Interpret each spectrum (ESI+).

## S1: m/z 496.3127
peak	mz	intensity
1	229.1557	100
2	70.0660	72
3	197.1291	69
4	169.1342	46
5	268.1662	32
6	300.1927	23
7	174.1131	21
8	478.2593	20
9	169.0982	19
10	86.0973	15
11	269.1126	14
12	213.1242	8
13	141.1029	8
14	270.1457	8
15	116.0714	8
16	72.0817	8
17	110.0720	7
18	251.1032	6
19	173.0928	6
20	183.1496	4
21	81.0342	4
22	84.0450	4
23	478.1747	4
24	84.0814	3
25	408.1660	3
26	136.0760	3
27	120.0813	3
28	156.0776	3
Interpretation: Assigned ions: 229.1557 C11H21N2O3+, 197.1291 C10H17N2O2+, 70.0660 C4H8N+. Ion C24H42N5O6+, likely [M+H]+ of C24H41N5O6; structure open. Likely class: Polypeptides. (p = 1.00). Retention 7.7 min.

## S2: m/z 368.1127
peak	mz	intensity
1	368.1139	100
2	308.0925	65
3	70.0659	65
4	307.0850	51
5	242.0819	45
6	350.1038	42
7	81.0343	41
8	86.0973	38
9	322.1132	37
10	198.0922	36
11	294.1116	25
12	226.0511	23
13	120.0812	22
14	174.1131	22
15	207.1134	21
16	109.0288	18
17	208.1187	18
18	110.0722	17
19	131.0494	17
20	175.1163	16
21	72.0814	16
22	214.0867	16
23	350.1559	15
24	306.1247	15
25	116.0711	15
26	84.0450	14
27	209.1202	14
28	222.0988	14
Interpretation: Peaks explained: 350.1038 C20H16NO5+, 308.0925 C18H14NO4+, 242.0819 C14H12NO3+, 70.0659 C4H8N+. Ion C20H18NO6+, likely [M+H]+ of C20H17NO6; structure open. (p = 0.79). Retention 7.7 min.

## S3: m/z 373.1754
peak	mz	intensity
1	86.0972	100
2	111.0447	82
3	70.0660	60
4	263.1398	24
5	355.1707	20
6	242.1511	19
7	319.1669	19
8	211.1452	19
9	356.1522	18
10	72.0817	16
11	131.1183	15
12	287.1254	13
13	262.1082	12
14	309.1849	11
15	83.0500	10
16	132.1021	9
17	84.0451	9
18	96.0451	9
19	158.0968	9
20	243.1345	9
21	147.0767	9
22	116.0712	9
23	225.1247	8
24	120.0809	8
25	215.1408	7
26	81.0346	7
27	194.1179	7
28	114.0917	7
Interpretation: No annotation. Retention 7.7 min.

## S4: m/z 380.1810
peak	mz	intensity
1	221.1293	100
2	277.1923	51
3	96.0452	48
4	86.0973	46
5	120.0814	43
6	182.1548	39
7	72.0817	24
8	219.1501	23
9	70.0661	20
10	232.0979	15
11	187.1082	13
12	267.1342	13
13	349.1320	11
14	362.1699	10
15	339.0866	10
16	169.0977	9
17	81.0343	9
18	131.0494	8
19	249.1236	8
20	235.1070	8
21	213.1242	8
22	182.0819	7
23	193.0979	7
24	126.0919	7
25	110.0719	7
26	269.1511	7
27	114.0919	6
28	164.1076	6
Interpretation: Fragments: 277.1923 C16H25N2O2+, 221.1293 C12H17N2O2+. Ion C18H26N3O6+, likely [M+H]+ of C18H25N3O6; structure open. (p = 0.99). Retention 7.7 min.

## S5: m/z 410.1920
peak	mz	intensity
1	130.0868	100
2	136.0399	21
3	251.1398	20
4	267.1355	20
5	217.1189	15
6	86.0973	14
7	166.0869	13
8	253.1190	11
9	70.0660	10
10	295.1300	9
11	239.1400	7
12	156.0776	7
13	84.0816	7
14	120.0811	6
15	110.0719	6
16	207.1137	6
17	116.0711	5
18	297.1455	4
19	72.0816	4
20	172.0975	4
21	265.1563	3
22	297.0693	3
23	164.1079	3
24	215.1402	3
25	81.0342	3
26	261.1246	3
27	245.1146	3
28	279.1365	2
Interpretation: Main product ions: 267.1355 C13H19N2O4+, 251.1398 C13H19N2O3+, 217.1189 C9H17N2O4+, 136.0399 C7H6NO2+, 130.0868 C6H12NO2+, 86.0973 C5H12N+. Ion C19H28N3O7+, likely [M+H]+ of C19H27N3O7; structure open. (p = 0.92). Retention 7.7 min.

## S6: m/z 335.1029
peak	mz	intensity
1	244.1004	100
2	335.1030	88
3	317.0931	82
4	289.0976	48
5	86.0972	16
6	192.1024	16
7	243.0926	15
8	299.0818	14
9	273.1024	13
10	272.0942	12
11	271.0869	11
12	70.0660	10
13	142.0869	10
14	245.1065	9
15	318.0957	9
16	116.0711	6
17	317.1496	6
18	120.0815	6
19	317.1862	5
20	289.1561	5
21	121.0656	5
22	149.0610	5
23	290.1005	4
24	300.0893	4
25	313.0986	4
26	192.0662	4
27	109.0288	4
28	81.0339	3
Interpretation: Assigned ions: 317.0931 C19H13N2O3+, 299.0818 C19H11N2O2+, 289.0976 C18H13N2O2+, 273.1024 C18H13N2O+, 271.0869 C18H11N2O+, 243.0926 C17H11N2+. Ion C19H15N2O4+, likely [M+H]+ of C19H14N2O4; structure open. (p = 0.86). Retention 7.7 min.

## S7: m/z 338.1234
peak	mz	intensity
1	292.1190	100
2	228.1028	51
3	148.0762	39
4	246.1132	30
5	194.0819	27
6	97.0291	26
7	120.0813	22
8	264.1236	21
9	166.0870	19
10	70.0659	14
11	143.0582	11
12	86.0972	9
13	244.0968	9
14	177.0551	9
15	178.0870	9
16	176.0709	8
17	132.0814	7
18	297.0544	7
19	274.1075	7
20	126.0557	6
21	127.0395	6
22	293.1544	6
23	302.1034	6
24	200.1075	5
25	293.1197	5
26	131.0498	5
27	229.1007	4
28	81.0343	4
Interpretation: Fragments: 292.1190 C15H18NO5+, 246.1132 C14H16NO3+, 228.1028 C14H14NO2+, 148.0762 C9H10NO+. Composition C16H20NO7+; not identified further. Likely class: Carboxylic acids and derivatives. (p = 1.00). Retention 7.7 min.

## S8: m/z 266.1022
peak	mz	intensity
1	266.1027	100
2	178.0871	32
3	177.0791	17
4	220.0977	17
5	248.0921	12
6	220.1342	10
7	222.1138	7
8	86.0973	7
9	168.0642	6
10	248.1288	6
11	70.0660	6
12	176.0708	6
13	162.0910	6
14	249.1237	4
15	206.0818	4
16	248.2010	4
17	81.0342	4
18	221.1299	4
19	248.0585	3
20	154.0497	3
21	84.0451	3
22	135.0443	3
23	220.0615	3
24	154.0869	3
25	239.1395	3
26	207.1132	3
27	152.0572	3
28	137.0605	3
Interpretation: Fragments: 248.0921 C13H14NO4+, 220.0977 C12H14NO3+, 178.0871 C10H12NO2+. Ion C13H16NO5+, likely [M+H]+ of C13H15NO5; structure open. (p = 0.73). Retention 7.8 min.

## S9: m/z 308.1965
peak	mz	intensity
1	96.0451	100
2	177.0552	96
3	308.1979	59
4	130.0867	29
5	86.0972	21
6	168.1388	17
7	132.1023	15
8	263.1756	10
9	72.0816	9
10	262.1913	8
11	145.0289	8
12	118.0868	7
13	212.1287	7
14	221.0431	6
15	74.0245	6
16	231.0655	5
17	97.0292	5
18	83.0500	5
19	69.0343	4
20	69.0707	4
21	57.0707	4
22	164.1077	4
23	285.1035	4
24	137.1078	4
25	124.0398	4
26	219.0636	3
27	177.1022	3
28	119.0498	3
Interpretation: Assigned ions: 177.0552 C10H9O3+, 130.0867 C6H12NO2+, 96.0451 C5H6NO+, 86.0972 C5H12N+. Best ion formula, uncertain: C16H26N3O3+. (p = 0.82). Retention 7.8 min.

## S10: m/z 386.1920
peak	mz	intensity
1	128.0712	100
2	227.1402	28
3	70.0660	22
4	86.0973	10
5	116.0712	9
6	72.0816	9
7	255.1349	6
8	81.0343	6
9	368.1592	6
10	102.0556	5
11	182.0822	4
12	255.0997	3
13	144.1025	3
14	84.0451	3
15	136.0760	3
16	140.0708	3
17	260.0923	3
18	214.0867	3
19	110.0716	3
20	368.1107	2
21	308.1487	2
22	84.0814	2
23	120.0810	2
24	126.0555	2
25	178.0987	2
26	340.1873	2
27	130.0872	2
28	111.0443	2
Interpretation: Fragment formulas: 227.1402 C11H19N2O3+, 128.0712 C6H10NO2+, 86.0973 C5H12N+, 70.0660 C4H8N+. Ion C17H28N3O7+, likely [M+H]+ of C17H27N3O7; structure open. (p = 0.90). Retention 7.8 min.

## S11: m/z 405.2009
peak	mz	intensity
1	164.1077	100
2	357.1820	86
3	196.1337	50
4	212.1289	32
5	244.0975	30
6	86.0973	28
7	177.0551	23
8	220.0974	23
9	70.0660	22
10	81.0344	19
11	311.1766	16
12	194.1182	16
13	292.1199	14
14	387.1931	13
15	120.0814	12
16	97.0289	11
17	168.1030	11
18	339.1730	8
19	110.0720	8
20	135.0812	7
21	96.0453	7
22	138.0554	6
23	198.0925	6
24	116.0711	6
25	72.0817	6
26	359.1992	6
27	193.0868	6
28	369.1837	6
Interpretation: Main product ions: 357.1820 C20H25N2O4+, 196.1337 C11H18NO2+, 164.1077 C10H14NO+. Composition C21H29N2O6+; not identified further. (p = 0.98). Retention 7.8 min.

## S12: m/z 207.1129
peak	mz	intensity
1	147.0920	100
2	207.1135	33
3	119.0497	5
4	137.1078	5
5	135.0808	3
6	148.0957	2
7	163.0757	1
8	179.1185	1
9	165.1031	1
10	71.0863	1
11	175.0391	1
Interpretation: Fragments: 147.0920 C9H11N2+, 137.1078 C8H13N2+, 119.0497 C8H7O+. Composition C11H15N2O2+; not identified further. (p = 0.99). Retention 7.8 min.

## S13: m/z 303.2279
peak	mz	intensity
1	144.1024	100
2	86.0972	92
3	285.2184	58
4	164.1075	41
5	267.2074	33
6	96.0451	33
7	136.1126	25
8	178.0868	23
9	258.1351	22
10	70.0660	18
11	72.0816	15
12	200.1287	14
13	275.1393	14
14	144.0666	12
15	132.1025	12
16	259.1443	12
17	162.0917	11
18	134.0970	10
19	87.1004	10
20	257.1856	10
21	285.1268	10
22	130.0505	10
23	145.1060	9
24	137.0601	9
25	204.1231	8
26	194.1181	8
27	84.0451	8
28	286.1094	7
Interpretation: Main product ions: 285.2184 C15H29N2O3+, 164.1075 C10H14NO+, 144.1024 C7H14NO2+, 86.0972 C5H12N+. Best ion formula, uncertain: C15H31N2O4+. (p = 0.55). Retention 7.8 min.

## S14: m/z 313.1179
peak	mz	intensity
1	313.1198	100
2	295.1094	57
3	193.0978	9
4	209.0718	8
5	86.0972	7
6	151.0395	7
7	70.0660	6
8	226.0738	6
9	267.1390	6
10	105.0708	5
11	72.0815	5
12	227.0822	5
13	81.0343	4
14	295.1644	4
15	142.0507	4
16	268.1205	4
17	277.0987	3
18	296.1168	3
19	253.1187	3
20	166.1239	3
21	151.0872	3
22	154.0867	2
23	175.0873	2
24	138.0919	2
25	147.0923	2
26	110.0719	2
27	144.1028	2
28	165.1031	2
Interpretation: Fragment formulas: 295.1094 C17H15N2O3+, 209.0718 C13H9N2O+, 193.0978 C10H13N2O2+. Best ion formula, uncertain: C17H17N2O4+. (p = 0.82). Retention 7.8 min.

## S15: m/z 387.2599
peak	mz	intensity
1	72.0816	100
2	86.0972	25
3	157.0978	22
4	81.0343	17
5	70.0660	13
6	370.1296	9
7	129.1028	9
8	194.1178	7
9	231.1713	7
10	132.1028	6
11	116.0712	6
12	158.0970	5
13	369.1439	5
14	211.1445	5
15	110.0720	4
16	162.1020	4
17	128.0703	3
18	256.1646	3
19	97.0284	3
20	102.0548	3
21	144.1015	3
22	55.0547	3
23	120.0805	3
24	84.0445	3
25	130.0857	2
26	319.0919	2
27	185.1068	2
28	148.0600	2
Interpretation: Fragments: 157.0978 C7H13N2O2+, 86.0972 C5H12N+, 81.0343 C5H5O+, 72.0816 C4H10N+. Ion C18H35N4O5+, likely [M+H]+ of C18H34N4O5; structure open. (p = 0.98). Retention 7.8 min.

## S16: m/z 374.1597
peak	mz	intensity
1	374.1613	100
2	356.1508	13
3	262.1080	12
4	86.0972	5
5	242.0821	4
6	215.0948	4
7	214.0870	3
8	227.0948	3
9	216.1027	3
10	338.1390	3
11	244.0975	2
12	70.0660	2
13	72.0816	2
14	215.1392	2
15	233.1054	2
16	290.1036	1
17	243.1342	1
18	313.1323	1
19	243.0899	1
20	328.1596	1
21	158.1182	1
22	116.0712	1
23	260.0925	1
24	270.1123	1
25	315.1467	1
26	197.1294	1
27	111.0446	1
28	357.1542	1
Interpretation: Assigned ions: 356.1508 C20H22NO5+, 262.1080 C14H16NO4+, 242.0821 C14H12NO3+, 216.1027 C13H14NO2+, 214.0870 C13H12NO2+, 86.0972 C5H12N+. Composition C20H24NO6+; not identified further. (p = 0.96). Retention 7.8 min.

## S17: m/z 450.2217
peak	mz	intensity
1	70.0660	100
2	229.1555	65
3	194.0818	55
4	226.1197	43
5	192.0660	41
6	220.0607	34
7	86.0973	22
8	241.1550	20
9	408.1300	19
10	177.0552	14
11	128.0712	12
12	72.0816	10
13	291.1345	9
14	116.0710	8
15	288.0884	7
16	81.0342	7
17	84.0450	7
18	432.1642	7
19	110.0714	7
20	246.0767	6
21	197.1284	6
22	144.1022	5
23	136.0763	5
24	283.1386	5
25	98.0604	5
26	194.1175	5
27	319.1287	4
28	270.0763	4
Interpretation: Composition C20H33N3NaO7+; not identified further. This ion alone may not settle the call. (p = 0.97). Retention 7.8 min.

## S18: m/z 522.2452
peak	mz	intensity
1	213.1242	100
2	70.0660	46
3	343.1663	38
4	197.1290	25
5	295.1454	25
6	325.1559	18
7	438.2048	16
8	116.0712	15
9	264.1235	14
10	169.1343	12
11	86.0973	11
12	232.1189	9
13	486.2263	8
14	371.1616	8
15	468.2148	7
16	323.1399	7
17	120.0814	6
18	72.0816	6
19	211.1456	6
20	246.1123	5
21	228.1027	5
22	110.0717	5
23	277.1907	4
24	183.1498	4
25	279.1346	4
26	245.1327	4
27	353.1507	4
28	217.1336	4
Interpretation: Fragments: 343.1663 C19H23N2O4+, 325.1559 C19H21N2O3+, 295.1454 C18H19N2O2+, 213.1242 C10H17N2O3+, 197.1290 C10H17N2O2+, 70.0660 C4H8N+. Ion C25H36N3O9+, likely [M+H]+ of C25H35N3O9; structure open. Likely class: Carboxylic acids and derivatives. (p = 0.97). Retention 7.8 min.
Possible structures for C25H35N3O9 [M+H]+ (probability): O=C(CNC(Cc1ccccc1)C(=O)N1CCCC1C(=O)N1CCCC1C(=O)O)C(O)C(O)C(O)CO (in silico): 0.16; not listed: 0.84

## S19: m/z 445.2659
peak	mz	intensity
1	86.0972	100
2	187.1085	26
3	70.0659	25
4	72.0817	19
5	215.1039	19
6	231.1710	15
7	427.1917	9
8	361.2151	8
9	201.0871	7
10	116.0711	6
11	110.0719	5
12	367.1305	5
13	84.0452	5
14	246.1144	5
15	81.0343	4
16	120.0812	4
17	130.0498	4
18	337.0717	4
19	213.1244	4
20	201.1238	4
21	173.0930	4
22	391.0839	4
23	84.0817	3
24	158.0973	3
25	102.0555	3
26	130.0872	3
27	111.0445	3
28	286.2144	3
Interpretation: Assigned ions: 187.1085 C8H15N2O3+, 86.0972 C5H12N+, 72.0817 C4H10N+, 70.0659 C4H8N+. Ion C20H37N4O7+, likely [M+H]+ of C20H36N4O7; structure open. (p = 0.99). Retention 7.8 min.

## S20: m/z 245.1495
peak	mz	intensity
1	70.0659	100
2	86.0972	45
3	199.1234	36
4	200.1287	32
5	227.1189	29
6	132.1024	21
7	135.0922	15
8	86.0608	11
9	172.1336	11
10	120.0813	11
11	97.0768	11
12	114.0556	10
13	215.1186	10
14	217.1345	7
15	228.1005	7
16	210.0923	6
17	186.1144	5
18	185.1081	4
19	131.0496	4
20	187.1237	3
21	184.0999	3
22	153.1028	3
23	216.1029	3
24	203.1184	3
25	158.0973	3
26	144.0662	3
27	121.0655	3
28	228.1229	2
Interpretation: Peaks explained: 200.1287 C10H18NO3+, 132.1024 C6H14NO2+, 86.0972 C5H12N+, 70.0659 C4H8N+. Composition C11H21N2O4+; not identified further. Likely class: Carboxylic acids and derivatives. (p = 0.98). Retention 7.8 min.

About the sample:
Source given for the study: cereal vinegar sediment (food)
MS platform: Q Exactive HF-X
Sample metadata: extract: 80% methanol; material: cereal vinegar sediment; method: positive mode, HSS T3, Q Exactive HF-X
Data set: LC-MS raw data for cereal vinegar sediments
